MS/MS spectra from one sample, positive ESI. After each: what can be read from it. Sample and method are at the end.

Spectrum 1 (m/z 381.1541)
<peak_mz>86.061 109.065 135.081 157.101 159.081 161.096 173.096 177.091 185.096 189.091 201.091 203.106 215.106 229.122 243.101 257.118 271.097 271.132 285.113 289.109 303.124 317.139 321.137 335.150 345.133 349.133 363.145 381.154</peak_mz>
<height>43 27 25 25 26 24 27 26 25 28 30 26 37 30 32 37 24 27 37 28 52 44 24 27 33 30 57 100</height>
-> Composition C19H25O8+; not identified further. Confidence 0.99. Retention time: 3.6 min.
Peak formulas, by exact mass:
  109.065 C7H9O+
  135.081 C9H11O+
  157.101 C12H13+
  159.081 C11H11O+
  161.096 C11H13O+
  173.096 C12H13O+
  177.091 C11H13O2+
  185.096 C13H13O+ loss of C6H12O7
  189.091 C12H13O2+ loss of C7H12O6
  201.091 C13H13O2+ loss of C6H12O6
  215.106 C14H15O2+ loss of C5H10O6
  257.118 C16H17O3+ loss of C3H8O5
  271.097 C16H15O4+ loss of C3H10O4
  285.113 C17H17O4+ loss of C2H8O4
  289.109 C16H17O5+ loss of C3H8O3
  303.124 C17H19O5+ loss of C2H6O3
  317.139 C18H21O5+ loss of CH2O2 + H2O
  335.150 C18H23O6+ loss of CH2O2
  345.133 C19H21O6+ loss of 2 H2O
  363.145 C19H23O7+ loss of H2O
  381.154 precursor

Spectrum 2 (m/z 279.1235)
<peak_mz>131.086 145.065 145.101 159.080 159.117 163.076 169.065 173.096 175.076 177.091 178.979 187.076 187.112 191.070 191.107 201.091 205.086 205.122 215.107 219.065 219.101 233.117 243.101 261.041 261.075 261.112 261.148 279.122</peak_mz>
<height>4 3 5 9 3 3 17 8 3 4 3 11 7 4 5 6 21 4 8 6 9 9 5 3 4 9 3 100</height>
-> Composition C15H19O5+; not identified further. Confidence 1.00. Retention time: 3.6 min.
Peak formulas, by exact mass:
  131.086 C10H11+ loss of C5H8O5
  145.065 C10H9O+ loss of C5H10O4
  145.101 C11H13+ loss of C4H6O5
  159.080 C11H11O+ loss of C4H8O4
  159.117 C12H15+ loss of C3H4O5
  163.076 C10H11O2+ loss of C5H8O3
  169.065 C12H9O+ loss of C3H10O4
  173.096 C12H13O+ loss of C3H6O4
  175.076 C11H11O2+ loss of C4H8O3
  177.091 C11H13O2+ loss of C4H6O3
  187.076 C12H11O2+ loss of C3H8O3
  187.112 C13H15O+ loss of C2H4O4
  191.107 C12H15O2+ loss of C3H4O3
  201.091 C13H13O2+ loss of C2H6O3
  205.086 C12H13O3+ loss of C3H6O2
  205.122 C13H17O2+ loss of C2H2O3
  215.107 C14H15O2+ loss of CH2O2 + H2O
  219.065 C12H11O4+ loss of C3H8O
  233.117 C14H17O3+ loss of CH2O2
  243.101 C15H15O3+ loss of 2 H2O
  261.112 C15H17O4+ loss of H2O
  279.122 precursor

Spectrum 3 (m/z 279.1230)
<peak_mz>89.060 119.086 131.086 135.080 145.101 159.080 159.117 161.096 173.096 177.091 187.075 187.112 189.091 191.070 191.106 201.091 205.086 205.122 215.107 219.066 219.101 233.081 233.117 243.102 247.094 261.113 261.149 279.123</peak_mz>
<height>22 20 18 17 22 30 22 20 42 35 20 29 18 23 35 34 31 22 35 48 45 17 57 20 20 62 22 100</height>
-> Composition C15H19O5+; not identified further. Confidence 1.00. Retention time: 3.7 min.
Peak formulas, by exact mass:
  89.060 C4H9O2+ loss of C11H10O3
  119.086 C9H11+ loss of C6H8O5
  131.086 C10H11+ loss of C5H8O5
  135.080 C9H11O+ loss of C6H8O4
  145.101 C11H13+ loss of C4H6O5
  159.080 C11H11O+ loss of C4H8O4
  159.117 C12H15+ loss of C3H4O5
  161.096 C11H13O+ loss of C4H6O4
  173.096 C12H13O+ loss of C3H6O4
  177.091 C11H13O2+ loss of C4H6O3
  187.075 C12H11O2+ loss of C3H8O3
  187.112 C13H15O+ loss of C2H4O4
  189.091 C12H13O2+ loss of C3H6O3
  191.070 C11H11O3+ loss of C4H8O2
  191.106 C12H15O2+ loss of C3H4O3
  201.091 C13H13O2+ loss of C2H6O3
  205.086 C12H13O3+ loss of C3H6O2
  205.122 C13H17O2+ loss of C2H2O3
  215.107 C14H15O2+ loss of CH2O2 + H2O
  219.066 C12H11O4+ loss of C3H8O
  233.081 C13H13O4+ loss of C2H6O
  233.117 C14H17O3+ loss of CH2O2
  243.102 C15H15O3+ loss of 2 H2O
  261.113 C15H17O4+ loss of H2O
  279.123 precursor

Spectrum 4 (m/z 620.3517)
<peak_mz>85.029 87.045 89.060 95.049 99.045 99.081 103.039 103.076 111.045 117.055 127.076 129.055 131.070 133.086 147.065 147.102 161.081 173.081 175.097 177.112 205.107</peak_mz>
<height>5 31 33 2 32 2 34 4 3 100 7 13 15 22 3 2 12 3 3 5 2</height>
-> Ion C26H54NO15+, likely [M+NH4]+ of C26H50O15; structure open. Confidence 0.95. Retention time: 3.7 min.
Peak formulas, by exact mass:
  85.029 C4H5O2+
  87.045 C4H7O2+
  89.060 C4H9O2+
  99.045 C5H7O2+
  103.039 C4H7O3+
  117.055 C5H9O3+
  127.076 C7H11O2+
  129.055 C6H9O3+
  131.070 C6H11O3+
  133.086 C6H13O3+
  161.081 C7H13O4+
  177.112 C8H17O4+
Candidates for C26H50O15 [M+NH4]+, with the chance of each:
  46% O=C(O)CCOCCOCCOCCOCCOCCOCCOCCOCCOCCOCCOCCC(=O)O
  3% COC(=O)COCCOCCOCCOCCOCCOCCOCCOCCOCCOCCOCC(=O)OC
  51% something else

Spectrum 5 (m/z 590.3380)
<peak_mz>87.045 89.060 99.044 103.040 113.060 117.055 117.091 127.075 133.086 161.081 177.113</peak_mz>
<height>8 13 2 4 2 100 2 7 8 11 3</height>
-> Ion C25H52NO14+, likely [M+NH4]+ of C25H48O14; structure open. Likely class: Carboxylic acids and derivatives. Confidence 0.93. Retention time: 3.7 min.
Peak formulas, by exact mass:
  87.045 C4H7O2+
  89.060 C4H9O2+
  117.055 C5H9O3+
  127.075 C7H11O2+
  133.086 C6H13O3+
  161.081 C7H13O4+
Candidates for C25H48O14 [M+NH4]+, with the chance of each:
  26% COC(=O)CCOCCOCCOCCOCCOCCOCCOCCOCCOCCOCCC(=O)O
  5% CC(=O)OCCOCCOCCOCCOCCOCCOCCOCCOCCOCCOCCC(=O)O
  3% COC(=O)CCOCCOCCOCCOCCOCCOCCOCCOCCOCCOCC(=O)OC
  66% something else

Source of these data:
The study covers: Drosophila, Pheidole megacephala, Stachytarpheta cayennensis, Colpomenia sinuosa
Instrument: Q Exactive
Method: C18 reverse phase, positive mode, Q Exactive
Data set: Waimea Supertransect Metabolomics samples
